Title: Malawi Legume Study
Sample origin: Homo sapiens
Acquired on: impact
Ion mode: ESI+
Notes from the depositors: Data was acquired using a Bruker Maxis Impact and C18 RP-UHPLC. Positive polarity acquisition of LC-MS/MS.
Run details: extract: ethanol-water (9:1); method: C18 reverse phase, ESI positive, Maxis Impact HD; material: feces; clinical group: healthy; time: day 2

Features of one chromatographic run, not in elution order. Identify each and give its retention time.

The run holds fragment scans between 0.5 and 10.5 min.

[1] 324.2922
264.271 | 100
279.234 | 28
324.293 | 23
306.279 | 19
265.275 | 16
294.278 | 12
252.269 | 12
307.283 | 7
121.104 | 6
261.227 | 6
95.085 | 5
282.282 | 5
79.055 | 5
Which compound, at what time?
The ion is C20H38NO2+. tR 375 s.
Peaks: 79.055 C6H7+ | 95.085 C7H11+ | 252.269 C17H34N+ | 264.271 C18H34N+ | 279.234 C18H31O2+ | 282.282 C18H36NO+ | 294.278 C19H36NO+ | 306.279 C20H36NO+ | 324.293 C20H38NO2+ (precursor)

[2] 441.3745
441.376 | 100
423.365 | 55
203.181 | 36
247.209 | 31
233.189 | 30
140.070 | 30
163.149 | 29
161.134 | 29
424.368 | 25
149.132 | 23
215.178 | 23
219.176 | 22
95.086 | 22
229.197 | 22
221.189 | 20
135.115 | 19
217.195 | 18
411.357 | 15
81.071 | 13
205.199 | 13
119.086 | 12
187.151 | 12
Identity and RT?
The ion is C30H49O2+. tR 391 s.
Peaks: 81.071 C6H9+ | 95.086 C7H11+ | 119.086 C9H11+ | 149.132 C11H17+ | 161.134 C12H17+ | 163.149 C12H19+ | 187.151 C14H19+ | 203.181 C15H23+ | 217.195 C16H25+ | 219.176 C15H23O+ | 221.189 C15H25O+ | 229.197 C17H25+ | 233.189 C16H25O+ | 247.209 C17H27O+ | 423.365 C30H47O+ | 441.376 C30H49O2+ (precursor)

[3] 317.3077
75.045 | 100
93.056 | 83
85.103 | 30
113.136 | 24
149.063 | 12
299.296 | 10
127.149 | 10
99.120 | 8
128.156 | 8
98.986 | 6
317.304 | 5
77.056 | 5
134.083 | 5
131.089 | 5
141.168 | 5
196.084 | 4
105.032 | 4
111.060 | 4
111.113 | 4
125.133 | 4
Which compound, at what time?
Lipid MG O-16:0 (C19H40O3, [M+H]+); chains and positions are not fixed. tR 445 s.
Peaks: 75.045 C3H7O2+ | 85.103 C6H13+ | 93.056 C3H9O3+ | 125.133 C9H17+ | 127.149 C9H19+ | 299.296 C19H39O2+ | 317.304 C19H41O3+ (precursor)

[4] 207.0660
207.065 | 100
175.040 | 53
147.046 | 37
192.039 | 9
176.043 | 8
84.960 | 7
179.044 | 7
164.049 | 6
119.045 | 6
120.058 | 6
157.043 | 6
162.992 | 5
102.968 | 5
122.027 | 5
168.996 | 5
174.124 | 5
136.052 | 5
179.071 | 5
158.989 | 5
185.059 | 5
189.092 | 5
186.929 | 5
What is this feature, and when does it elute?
The ion is C11H11O4+. tR 161 s.
Peaks: 147.046 C9H7O2+ | 175.040 C10H7O3+ | 179.071 C10H11O3+ | 207.065 C11H11O4+ (precursor)

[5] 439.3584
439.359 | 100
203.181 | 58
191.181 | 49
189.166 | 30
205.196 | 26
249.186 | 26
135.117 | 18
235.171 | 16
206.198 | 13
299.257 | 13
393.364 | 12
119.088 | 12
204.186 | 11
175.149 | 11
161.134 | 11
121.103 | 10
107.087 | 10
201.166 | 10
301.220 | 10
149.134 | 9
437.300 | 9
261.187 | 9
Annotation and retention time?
The ion is C30H47O2+. tR 313 s.
Peaks: 107.087 C8H11+ | 119.088 C9H11+ | 121.103 C9H13+ | 135.117 C10H15+ | 149.134 C11H17+ | 161.134 C12H17+ | 175.149 C13H19+ | 189.166 C14H21+ | 191.181 C14H23+ | 201.166 C15H21+ | 203.181 C15H23+ | 205.196 C15H25+ | 235.171 C15H23O2+ | 249.186 C16H25O2+ | 261.187 C17H25O2+ | 301.220 C20H29O2+ | 439.359 C30H47O2+ (precursor)

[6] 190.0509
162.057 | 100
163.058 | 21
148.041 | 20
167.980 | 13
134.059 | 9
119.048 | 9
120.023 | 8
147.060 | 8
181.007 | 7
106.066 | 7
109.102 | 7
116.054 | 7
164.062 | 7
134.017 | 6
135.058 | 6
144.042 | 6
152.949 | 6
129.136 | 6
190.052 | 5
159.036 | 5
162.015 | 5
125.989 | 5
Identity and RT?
Ion C10H8NO3+, likely [M+H]+ of C10H7NO3; structure open. tR 89 s.
Peaks: 106.066 C7H8N+ | 134.059 C8H8NO+ | 148.041 C8H6NO2+ | 162.057 C9H8NO2+ | 190.052 C10H8NO3+ (precursor)
Possible structures for C10H7NO3 [M+H]+ (probability): 0.08 8-hydroxy-2-quinolinecarboxylic acid, O=C(O)c1ccc2cccc(O)c2n1 | 0.05 Kynurenic acid, O=C(O)c1cc(=O)c2ccccc2[nH]1 | 0.87 not listed

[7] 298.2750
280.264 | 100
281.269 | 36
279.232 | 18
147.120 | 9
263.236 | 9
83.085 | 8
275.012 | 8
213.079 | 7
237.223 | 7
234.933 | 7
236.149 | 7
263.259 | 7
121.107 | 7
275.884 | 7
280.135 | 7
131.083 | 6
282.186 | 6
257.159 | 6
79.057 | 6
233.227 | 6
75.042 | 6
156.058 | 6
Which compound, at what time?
The ion is C18H36NO2+. tR 306 s.
Peaks: 83.085 C6H11+ | 233.227 C17H29+ | 237.223 C16H29O+ | 263.236 C18H31O+ | 280.264 C18H34NO+

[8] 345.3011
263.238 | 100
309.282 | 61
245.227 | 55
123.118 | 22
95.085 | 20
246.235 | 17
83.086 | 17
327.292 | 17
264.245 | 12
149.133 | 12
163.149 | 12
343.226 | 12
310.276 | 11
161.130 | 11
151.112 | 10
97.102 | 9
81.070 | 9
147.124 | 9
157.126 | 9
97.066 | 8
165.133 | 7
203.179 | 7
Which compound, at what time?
Ion C20H41O4+, likely [M+H]+ of C20H40O4; structure open. tR 361 s.
Peaks: 81.070 C6H9+ | 83.086 C6H11+ | 95.085 C7H11+ | 97.066 C6H9O+ | 97.102 C7H13+ | 123.118 C9H15+ | 149.133 C11H17+ | 151.112 C10H15O+ | 163.149 C12H19+ | 245.227 C18H29+ | 263.238 C18H31O+ | 309.282 C20H37O2+ | 327.292 C20H39O3+

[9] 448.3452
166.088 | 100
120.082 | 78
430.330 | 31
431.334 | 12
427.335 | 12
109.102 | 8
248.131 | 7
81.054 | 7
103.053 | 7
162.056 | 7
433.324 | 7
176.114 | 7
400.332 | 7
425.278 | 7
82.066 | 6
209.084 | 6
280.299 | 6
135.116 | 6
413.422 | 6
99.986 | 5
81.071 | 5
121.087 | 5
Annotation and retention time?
The ion is C27H46NO4+. Likely class: Carboxylic acids and derivatives. tR 388 s.
Peaks: 81.071 C6H9+ | 82.066 C5H8N+ | 103.053 C8H7+ | 109.102 C8H13+ | 120.082 C8H10N+ | 135.116 C10H15+ | 162.056 C9H8NO2+ | 166.088 C9H12NO2+ | 209.084 C11H13O4+ | 248.131 C14H18NO3+ | 280.299 C19H38N+ | 430.330 C27H44NO3+

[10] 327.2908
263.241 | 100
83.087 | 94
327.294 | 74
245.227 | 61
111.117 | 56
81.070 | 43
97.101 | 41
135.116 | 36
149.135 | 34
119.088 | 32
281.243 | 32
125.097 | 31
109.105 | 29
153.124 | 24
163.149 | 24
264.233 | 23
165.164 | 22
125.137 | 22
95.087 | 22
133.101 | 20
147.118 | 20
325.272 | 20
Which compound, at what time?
Level 3: related to FA 18:2 ethyl ester, with +H2O (+18.0106 Da). Ion formula C20H39O3+. Treat the relationship as a lead only. tR 422 s.
Peaks: 81.070 C6H9+ | 83.087 C6H11+ | 95.087 C7H11+ | 97.101 C7H13+ | 111.117 C8H15+ | 119.088 C9H11+ | 125.097 C8H13O+ | 133.101 C10H13+ | 135.116 C10H15+ | 147.118 C11H15+ | 149.135 C11H17+ | 163.149 C12H19+ | 165.164 C12H21+ | 245.227 C18H29+ | 263.241 C18H31O+ | 327.294 C20H39O3+ (precursor)

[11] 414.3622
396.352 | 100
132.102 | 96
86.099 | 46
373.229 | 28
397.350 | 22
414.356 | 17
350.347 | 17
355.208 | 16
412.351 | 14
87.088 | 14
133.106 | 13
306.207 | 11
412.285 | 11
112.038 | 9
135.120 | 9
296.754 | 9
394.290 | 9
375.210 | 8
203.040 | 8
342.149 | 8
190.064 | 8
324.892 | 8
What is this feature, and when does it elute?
The ion is C24H48NO4+. tR 388 s.
Peaks: 112.038 C5H6NO2+ | 132.102 C6H14NO2+ | 350.347 C23H44NO+ | 396.352 C24H46NO3+ | 414.356 C24H48NO4+ (precursor)

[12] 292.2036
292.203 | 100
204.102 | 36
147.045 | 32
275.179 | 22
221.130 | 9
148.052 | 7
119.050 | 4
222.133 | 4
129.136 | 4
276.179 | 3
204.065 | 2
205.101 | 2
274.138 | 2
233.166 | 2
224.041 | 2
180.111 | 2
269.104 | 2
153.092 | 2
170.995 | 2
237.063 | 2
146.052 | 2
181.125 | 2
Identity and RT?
Ion C16H26N3O2+, likely [M+H]+ of C16H25N3O2; structure open. tR 167 s.
Peaks: 119.050 C8H7O+ | 147.045 C9H7O2+ | 148.052 C7H6N3O+ | 153.092 C9H13O2+ | 181.125 C11H17O2+ | 204.102 C12H14NO2+ | 221.130 C12H17N2O2+ | 233.166 C14H21N2O+ | 275.179 C16H23N2O2+ | 292.203 C16H26N3O2+ (precursor)
Possible structures for C16H25N3O2 [M+H]+ (probability): 0.19 NCCCCNCCCNC(=O)C=Cc1ccc(O)cc1 (in silico) | 0.11 p-Coumaroyl spermidine, NCCCNCCCCNC(=O)C=Cc1ccc(O)cc1 | 0.70 not listed

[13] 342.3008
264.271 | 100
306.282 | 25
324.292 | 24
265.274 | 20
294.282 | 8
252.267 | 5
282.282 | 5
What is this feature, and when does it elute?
Tentative: Cer 18:1;O2/2:0 (C20H39NO3, [M+H]+). tR 374 s.
Peaks: 252.267 C17H34N+ | 264.271 C18H34N+ | 282.282 C18H36NO+ | 294.282 C19H36NO+ | 306.282 C20H36NO+ | 324.292 C20H38NO2+

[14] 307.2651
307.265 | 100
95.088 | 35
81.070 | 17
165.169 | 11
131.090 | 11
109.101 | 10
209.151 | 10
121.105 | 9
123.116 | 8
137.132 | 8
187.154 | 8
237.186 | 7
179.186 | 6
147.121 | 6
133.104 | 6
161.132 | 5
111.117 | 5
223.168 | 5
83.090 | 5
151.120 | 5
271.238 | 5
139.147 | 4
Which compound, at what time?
The ion is C20H35O2+. tR 442 s.
Peaks: 81.070 C6H9+ | 95.088 C7H11+ | 109.101 C8H13+ | 111.117 C8H15+ | 123.116 C9H15+ | 137.132 C10H17+ | 161.132 C12H17+ | 223.168 C14H23O2+ | 237.186 C15H25O2+ | 307.265 C20H35O2+ (precursor)

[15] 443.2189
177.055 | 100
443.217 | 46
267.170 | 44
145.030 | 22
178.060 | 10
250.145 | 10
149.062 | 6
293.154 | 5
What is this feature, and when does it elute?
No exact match. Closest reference: Diferuloyl putrescine, COc1cc(C=CC(=O)NCCCCNC(=O)C=Cc2ccc(O)c(OC)c2)ccc1O ([M+H]+ 441.2020), shifted by +2.0157 (+H2). Likely C24H30N2O6, observed as [M+H]+. Probably two more hydrogens (a reduced form); the site is not known. The link is tentative. tR 199 s.
Peaks: 145.030 C9H5O2+ | 149.062 C9H9O2+ | 177.055 C10H9O3+ | 250.145 C14H20NO3+ | 267.170 C14H23N2O3+ | 443.217 C24H31N2O6+ (precursor)

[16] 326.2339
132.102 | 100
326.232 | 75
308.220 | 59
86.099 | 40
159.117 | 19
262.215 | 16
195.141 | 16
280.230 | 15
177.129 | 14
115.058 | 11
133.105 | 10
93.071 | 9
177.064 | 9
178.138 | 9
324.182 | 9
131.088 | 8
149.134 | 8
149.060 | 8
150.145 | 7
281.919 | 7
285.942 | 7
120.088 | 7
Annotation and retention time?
The ion is C18H32NO4+. tR 247 s.
Peaks: 86.099 C5H12N+ | 93.071 C7H9+ | 132.102 C6H14NO2+ | 149.060 C9H9O2+ | 149.134 C11H17+ | 159.117 C12H15+ | 177.129 C12H17O+ | 195.141 C12H19O2+ | 280.230 C17H30NO2+ | 308.220 C18H30NO3+ | 326.232 C18H32NO4+ (precursor)
Possible structures for C18H31NO4 [M+H]+ (probability): 0.07 N-<9,10-dihydrojasmonoyl>-(S)-isoleucine, CCCCCC1C(=O)CCC1CC(=O)NC(C(=O)O)C(C)CC | 0.03 N-[[3-Hydroxy-2-(2-pentenyl)cyclopentyl]acetyl]isoleucine, CCC=CCC1C(O)CCC1CC(=O)NC(C(=O)O)C(C)CC | 0.90 not listed

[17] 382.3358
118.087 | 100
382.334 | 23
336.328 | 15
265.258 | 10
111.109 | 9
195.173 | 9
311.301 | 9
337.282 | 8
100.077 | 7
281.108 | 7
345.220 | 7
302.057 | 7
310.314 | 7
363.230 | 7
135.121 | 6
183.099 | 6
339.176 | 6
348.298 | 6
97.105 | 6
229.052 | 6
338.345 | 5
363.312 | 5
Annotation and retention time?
Ion C23H44NO3+, likely [M+H]+ of C23H43NO3; structure open. tR 442 s.
Peaks: 100.077 C5H10NO+ | 118.087 C5H12NO2+ | 310.314 C20H40NO+ | 336.328 C22H42NO+ | 338.345 C22H44NO+ | 382.334 C23H44NO3+ (precursor)

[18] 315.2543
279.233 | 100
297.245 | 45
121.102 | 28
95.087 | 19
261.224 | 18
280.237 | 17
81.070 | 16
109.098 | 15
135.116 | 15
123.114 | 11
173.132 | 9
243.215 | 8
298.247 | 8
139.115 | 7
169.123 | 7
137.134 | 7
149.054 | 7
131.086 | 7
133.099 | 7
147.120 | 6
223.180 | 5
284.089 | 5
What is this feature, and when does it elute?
The ion is C18H35O4+. tR 293 s.
Peaks: 81.070 C6H9+ | 95.087 C7H11+ | 121.102 C9H13+ | 131.086 C10H11+ | 135.116 C10H15+ | 137.134 C10H17+ | 147.120 C11H15+ | 169.123 C10H17O2+ | 173.132 C13H17+ | 243.215 C18H27+ | 261.224 C18H29O+ | 279.233 C18H31O2+ | 297.245 C18H33O3+

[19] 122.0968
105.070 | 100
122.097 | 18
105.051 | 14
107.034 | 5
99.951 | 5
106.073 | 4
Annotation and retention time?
The ion is C8H12N+. tR 40 s.
Peaks: 105.070 C8H9+ | 122.097 C8H12N+ (precursor)

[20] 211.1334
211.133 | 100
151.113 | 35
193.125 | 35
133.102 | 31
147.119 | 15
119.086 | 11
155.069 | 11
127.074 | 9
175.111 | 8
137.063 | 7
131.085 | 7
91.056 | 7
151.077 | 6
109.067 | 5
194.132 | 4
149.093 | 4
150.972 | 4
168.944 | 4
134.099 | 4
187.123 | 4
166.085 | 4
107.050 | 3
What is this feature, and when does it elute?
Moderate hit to Jasmonic acid, CCC=CCC1C(=O)CCC1CC(=O)O; C12H18O3 as [M+H]+. The formula is firmer than the structure. tR 138 s.
Peaks: 91.056 C7H7+ | 109.067 C7H9O+ | 119.086 C9H11+ | 131.085 C10H11+ | 133.102 C10H13+ | 147.119 C11H15+ | 151.077 C9H11O2+ | 151.113 C10H15O+ | 155.069 C8H11O3+ | 175.111 C12H15O+ | 193.125 C12H17O2+ | 211.133 C12H19O3+ (precursor)

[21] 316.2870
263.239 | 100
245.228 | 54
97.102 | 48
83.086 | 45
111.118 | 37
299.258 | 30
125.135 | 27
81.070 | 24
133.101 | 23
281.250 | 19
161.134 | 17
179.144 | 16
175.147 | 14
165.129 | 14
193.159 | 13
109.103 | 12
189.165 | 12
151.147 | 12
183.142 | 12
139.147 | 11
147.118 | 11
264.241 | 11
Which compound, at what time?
The ion is C18H38NO3+. tR 297 s.
Peaks: 81.070 C6H9+ | 83.086 C6H11+ | 97.102 C7H13+ | 109.103 C8H13+ | 111.118 C8H15+ | 125.135 C9H17+ | 133.101 C10H13+ | 147.118 C11H15+ | 161.134 C12H17+ | 165.129 C11H17O+ | 245.228 C18H29+ | 263.239 C18H31O+ | 281.250 C18H33O2+ | 299.258 C18H35O3+
Possible structures for C18H34O3 [M+NH4]+ (probability): 0.48 FA 18:1+1O, CCCCCCCCC1OC1CCCCCCCC(=O)O | 0.52 not listed

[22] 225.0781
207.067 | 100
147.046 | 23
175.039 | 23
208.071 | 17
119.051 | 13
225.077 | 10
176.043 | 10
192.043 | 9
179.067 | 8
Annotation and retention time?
Sinapic acid, COc1cc(C=CC(=O)O)cc(OC)c1O; C11H12O5, [M+H]+. No standard was run. tR 161 s.
Peaks: 119.051 C8H7O+ | 147.046 C9H7O2+ coumaroyl acylium | 175.039 C10H7O3+ | 207.067 C11H11O4+ | 225.077 C11H13O5+ (precursor)
Possible structures for C11H12O5 [M+H]+ (probability): 0.90 Sinapic acid, COc1cc(C=CC(=O)O)cc(OC)c1O | 0.10 not listed

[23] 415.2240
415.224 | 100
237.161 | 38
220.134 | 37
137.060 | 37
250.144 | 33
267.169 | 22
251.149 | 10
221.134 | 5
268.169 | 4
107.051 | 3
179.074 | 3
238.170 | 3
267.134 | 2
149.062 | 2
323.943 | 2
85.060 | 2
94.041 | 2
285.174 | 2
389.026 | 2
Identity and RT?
Ion C23H31N2O5+, likely [M+H]+ of C23H30N2O5; structure open. tR 182 s.
Peaks: 107.051 C7H7O+ | 137.060 C8H9O2+ | 149.062 C9H9O2+ | 220.134 C13H18NO2+ | 221.134 C17H17+ | 237.161 C13H21N2O2+ | 250.144 C14H20NO3+ | 267.134 C13H19N2O4+ | 267.169 C14H23N2O3+ | 268.169 C18H22NO+ | 415.224 C23H31N2O5+ (precursor)
Possible structures for C23H30N2O5 [M+H]+ (probability): 0.20 COc1cc(CCC(=O)NCCCCNC(=O)CCc2ccc(O)cc2)ccc1O (in silico) | 0.80 not listed

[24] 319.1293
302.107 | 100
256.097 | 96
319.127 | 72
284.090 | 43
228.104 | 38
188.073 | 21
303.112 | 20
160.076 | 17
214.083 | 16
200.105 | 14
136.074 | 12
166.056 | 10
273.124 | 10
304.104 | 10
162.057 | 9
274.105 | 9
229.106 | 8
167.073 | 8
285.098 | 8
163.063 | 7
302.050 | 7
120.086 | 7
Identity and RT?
The ion is C16H19N2O5+. tR 191 s.
Peaks: 160.076 C10H10NO+ | 162.057 C9H8NO2+ | 167.073 C9H11O3+ | 188.073 C11H10NO2+ | 228.104 C14H14NO2+ | 256.097 C15H14NO3+ | 273.124 C15H17N2O3+ | 302.107 C16H16NO5+ | 319.127 C16H19N2O5+ (precursor)

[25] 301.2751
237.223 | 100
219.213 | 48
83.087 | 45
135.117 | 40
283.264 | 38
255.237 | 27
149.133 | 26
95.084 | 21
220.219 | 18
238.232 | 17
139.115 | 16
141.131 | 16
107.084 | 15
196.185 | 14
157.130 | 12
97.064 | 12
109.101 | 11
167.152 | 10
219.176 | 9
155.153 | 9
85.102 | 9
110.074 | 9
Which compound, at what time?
Ion C18H37O3+, likely [M+H]+ of C18H36O3; structure open. tR 412 s.
Peaks: 83.087 C6H11+ | 85.102 C6H13+ | 97.064 C6H9O+ | 107.084 C8H11+ | 109.101 C8H13+ | 135.117 C10H15+ | 149.133 C11H17+ | 219.213 C16H27+ | 237.223 C16H29O+ | 283.264 C18H35O2+
Possible structures for C18H36O3 [M+H]+ (probability): 0.06 ethyl 10-hydroxyhexadecanoate, CCCCCCC(O)CCCCCCCCC(=O)OCC | 0.05 ethyl 11-hydroxyhexadecanoate, CCCCCC(O)CCCCCCCCCC(=O)OCC | 0.04 ethyl 16-hydroxyhexadecanoate, CCOC(=O)CCCCCCCCCCCCCCCO | 0.85 not listed
